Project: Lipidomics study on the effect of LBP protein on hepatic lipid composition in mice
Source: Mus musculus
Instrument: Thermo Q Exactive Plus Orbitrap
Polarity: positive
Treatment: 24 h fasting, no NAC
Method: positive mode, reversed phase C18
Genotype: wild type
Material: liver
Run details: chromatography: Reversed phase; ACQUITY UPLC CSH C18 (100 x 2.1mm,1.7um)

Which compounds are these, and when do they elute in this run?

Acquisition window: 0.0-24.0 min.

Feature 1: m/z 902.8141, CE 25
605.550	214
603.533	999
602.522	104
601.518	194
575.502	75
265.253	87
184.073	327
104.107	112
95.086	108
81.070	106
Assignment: Precursor ion composition C57H108NO6+; no structure assigned. Retention time: 2.77 min.
Peaks: 605.550 C39H73O4+; 603.533 C39H71O4+; 601.518 C39H69O4+; 575.502 C37H67O4+; 265.253 C18H33O+; 184.073 C9H12O4+•; 104.107 C5H14NO+; 95.086 C7H11+; 81.070 C6H9+

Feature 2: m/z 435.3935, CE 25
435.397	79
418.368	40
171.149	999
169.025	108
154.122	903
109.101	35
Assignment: The ion is C27H51N2O2+. Confidence 1.00. Retention time: 2.60 min.
Peaks: 435.397 precursor; 418.368 C27H48NO2+ (loss of NH3); 171.149 C9H19N2O+; 154.122 C9H16NO+

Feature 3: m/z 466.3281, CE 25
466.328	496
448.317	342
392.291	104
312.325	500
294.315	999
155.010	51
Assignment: The ion is C23H49NO6P+. Likely class: Glycerophospholipids. Confidence 1.00. Retention time: 3.35 min.
Peaks: 466.328 precursor; 448.317 C23H47NO5P+ (loss of H2O); 392.291 C20H43NO4P+ (loss of C3H6O2); 312.325 C20H42NO+ (loss of C3H7O5P); 294.315 C20H40N+ (loss of C3H9O6P); 155.010 C3H8O5P+

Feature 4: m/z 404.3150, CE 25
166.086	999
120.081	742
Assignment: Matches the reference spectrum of Phe-C16:0. Formula C25H41NO3, ion [M+H]+, structure c1cccc(CC(NC(=O)CCCCCCCCCCCCCCC)C(=O)O)c1. Ambiguous: FA 16:0 amide of phenylalanine fits too. Retention time: 3.38 min.
Peaks: 166.086 C9H12NO2+; 120.081 C8H10N+

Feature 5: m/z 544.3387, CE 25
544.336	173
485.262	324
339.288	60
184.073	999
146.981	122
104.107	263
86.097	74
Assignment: [M+H]+ of LPC 20:4, C28H50NO7P. Confidence 0.90. Retention time: 2.84 min.
Peaks: 544.336 precursor; 184.073 C5H15NO4P+; 104.107 C5H14NO+; 86.097 C5H12N+

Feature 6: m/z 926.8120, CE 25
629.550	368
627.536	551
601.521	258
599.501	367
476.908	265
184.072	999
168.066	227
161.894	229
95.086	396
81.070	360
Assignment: Level 4: C59H108NO6+. Retention time: 2.61 min.
Peaks: 629.550 C41H73O4+; 627.536 C41H71O4+; 601.521 C39H69O4+; 184.072 C9H12O4+•; 168.066 C8H10NO3+; 95.086 C7H11+; 81.070 C6H9+

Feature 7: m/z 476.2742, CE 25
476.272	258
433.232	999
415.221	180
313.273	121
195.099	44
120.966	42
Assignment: Likely formula C21H44NO7P ([M+Na]+, ion C21H44NNaO7P+). Likely class: Glycerophospholipids. Confidence 0.99. Retention time: 3.32 min.
Peaks: 476.272 precursor; 433.232 C19H39NaO7P+ (loss of C2H5N); 415.221 C19H37NaO6P+ (loss of C2H7NO); 313.273 C19H37O3+ (loss of C2H7NNaO4P); 195.099 C9H16NaO3+

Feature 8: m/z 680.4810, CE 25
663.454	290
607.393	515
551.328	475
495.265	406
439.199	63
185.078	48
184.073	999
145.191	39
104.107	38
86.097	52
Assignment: The ion is C42H67NO4P+. Another ion of the same compound would help confirm this. Confidence 0.93. Retention time: 2.65 min.
Peaks: 663.454 C42H64O4P+ (loss of NH3); 607.393 C38H56O4P+ (loss of C4H11N); 551.328 C34H48O4P+ (loss of C8H19N); 495.265 C30H40O4P+ (loss of C12H27N); 184.073 C5H15NO4P+

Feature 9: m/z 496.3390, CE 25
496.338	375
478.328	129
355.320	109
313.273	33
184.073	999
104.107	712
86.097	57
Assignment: The ion is C24H51NO7P+. Likely class: Glycerophospholipids. Confidence 0.99. Retention time: 3.27 min.
Peaks: 496.338 precursor; 478.328 C24H49NO6P+ (loss of H2O); 184.073 C5H15NO4P+; 104.107 C5H14NO+; 86.097 C5H12N+

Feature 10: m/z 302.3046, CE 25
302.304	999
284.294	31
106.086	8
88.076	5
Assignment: The ion is C18H40NO2+. Confidence 1.00. Retention time: 2.45 min.
Peaks: 302.304 precursor; 284.294 C18H38NO+ (loss of H2O)

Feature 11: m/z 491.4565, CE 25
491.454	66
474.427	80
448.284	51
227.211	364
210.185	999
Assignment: Likely formula C31H58N2O2 ([M+H]+, ion C31H59N2O2+). Confidence 0.74. Retention time: 3.54 min.
Peaks: 491.454 precursor; 227.211 C13H27N2O+; 210.185 C13H24NO+

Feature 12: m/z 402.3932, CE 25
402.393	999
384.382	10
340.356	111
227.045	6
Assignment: The ion is C24H52NO3+. Likely class: Organonitrogen compounds. Confidence 0.98. Retention time: 2.62 min.
Peaks: 402.393 precursor; 340.356 C22H46NO+ (loss of C2H6O2)

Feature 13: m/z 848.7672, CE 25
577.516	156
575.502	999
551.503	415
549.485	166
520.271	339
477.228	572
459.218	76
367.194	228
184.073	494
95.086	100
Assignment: Level 4: C53H102NO6+. Retention time: 2.88 min.
Peaks: 575.502 C37H67O4+; 551.503 C35H67O4+; 184.073 C9H12O4+•; 95.086 C7H11+

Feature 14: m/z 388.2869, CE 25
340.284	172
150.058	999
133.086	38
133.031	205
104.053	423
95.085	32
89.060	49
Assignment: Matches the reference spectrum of Met-C16:0. Formula C21H41NO3S, ion [M+H]+, structure CCCCCCCCCCCCCCCC(=O)NC(CCSC)C(=O)O. Chain isomers are possible. Retention time: 2.93 min.
Peaks: 340.284 C20H38NO3+ (loss of CH4S); 150.058 C5H12NO2S+; 133.031 C5H9O2S+; 104.053 C4H10NS+; 95.085 C7H11+

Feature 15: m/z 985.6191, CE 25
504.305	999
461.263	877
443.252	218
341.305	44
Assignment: The ion is C46H96N2NaO14P2+. Likely class: Glycerophospholipids. Confidence 0.97. Retention time: 2.86 min.

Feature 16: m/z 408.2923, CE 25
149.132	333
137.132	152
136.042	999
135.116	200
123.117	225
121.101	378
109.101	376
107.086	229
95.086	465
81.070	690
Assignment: Likely formula C24H41NO2S ([M+H]+, ion C24H42NO2S+). Likely class: Prenol lipids. Confidence 0.96. Retention time: 2.60 min.
Peaks: 149.132 C11H17+; 137.132 C10H17+; 136.042 C4H10NO2S+; 135.116 C10H15+; 123.117 C9H15+; 121.101 C9H13+; 109.101 C8H13+; 107.086 C8H11+; 95.086 C7H11+; 81.070 C6H9+
Chance of each structure for C24H41NO2S [M+H]+: COC(=O)C(N)CSCC=C(C)CCC=C(C)CCC=C(C)CCC=C(C)C, p=37%; COC(=O)C(CS)NCC=C(C)CCC=C(C)CCC=C(C)CCC=C(C)C, p=4%; COC(=O)C(N)CSC(C=C(C)CCC=C(C)C)CC=C(C)CCC=C(C)C, p=3%; not listed, p=56%

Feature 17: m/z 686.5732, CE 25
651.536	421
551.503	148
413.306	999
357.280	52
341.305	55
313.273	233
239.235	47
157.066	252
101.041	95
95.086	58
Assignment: Head-group and chain ions give diacylglycerol: DG 16:0_24:6, C43H72O5, [M+NH4]+. Retention time: 3.01 min.
Peaks: 651.536 C43H71O4+ (loss of H2O + NH3); 551.503 C35H67O4+ (loss of C8H9NO); 413.306 C27H41O3+; 357.280 C24H37O2+; 341.305 C21H41O3+; 95.086 C7H11+

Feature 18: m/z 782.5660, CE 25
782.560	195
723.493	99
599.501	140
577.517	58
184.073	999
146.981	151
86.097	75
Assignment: The ion is C42H82NNaO8P+. Likely class: Glycerophospholipids. Confidence 0.97. Retention time: 3.39 min.
Peaks: 782.560 precursor; 723.493 C39H73NaO8P+ (loss of C3H9N); 599.501 C37H68NaO4+ (loss of C5H14NO4P); 577.517 C35H70NaO4+; 146.981 C2H5NaO4P+; 86.097 C5H12N+

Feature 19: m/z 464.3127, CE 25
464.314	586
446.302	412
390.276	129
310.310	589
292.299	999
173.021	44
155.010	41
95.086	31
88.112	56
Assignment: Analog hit: LPE O-16:1 | [M+H]+ | delta +26.0157 | +C2H2. Ion C23H47NO6P+, neutral C23H46NO6P. Likely change: C2H2 more (two carbons and a double bond). The formula is firmer than the structure. Retention time: 2.44 min.
Peaks: 464.314 precursor; 446.302 C23H45NO5P+ (loss of H2O); 390.276 C20H41NO4P+ (loss of C3H6O2); 310.310 C20H40NO+ (loss of C3H7O5P); 292.299 C20H38N+ (loss of C3H9O6P); 155.010 C3H8O5P+; 95.086 C7H11+

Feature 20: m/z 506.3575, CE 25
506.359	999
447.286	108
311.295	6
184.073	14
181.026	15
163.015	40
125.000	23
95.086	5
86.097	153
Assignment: The ion is C26H53NO6P+. Likely class: Glycerophospholipids. Confidence 1.00. Retention time: 2.77 min.
Peaks: 506.359 precursor; 447.286 C23H44O6P+ (loss of C3H9N); 184.073 C5H15NO4P+; 181.026 C5H10O5P+; 163.015 C5H8O4P+; 125.000 C2H6O4P+; 86.097 C5H12N+

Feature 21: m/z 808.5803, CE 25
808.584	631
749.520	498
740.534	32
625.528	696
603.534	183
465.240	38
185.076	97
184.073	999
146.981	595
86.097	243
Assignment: The ion is C44H84NNaO8P+. Likely class: Glycerophospholipids. Another ion of the same compound would help confirm this. Confidence 0.98. Retention time: 3.47 min.
Peaks: 808.584 precursor; 146.981 C2H5NaO4P+; 86.097 C5H12N+

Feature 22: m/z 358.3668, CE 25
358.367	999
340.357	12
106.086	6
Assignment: The ion is C22H48NO2+. Confidence 1.00. Retention time: 2.55 min.
Peaks: 358.367 precursor; 340.357 C22H46NO+ (loss of H2O)

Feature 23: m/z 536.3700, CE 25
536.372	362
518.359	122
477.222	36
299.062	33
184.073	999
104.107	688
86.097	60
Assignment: LPC 19:1, C27H54NO7P, [M+H]+; lysophosphatidylcholine by its class-specific fragments. Retention time: 2.46 min.
Peaks: 536.372 precursor; 518.359 C27H53NO6P+ (loss of H2O); 184.073 C5H15NO4P+; 104.107 C5H14NO+; 86.097 C5H12N+
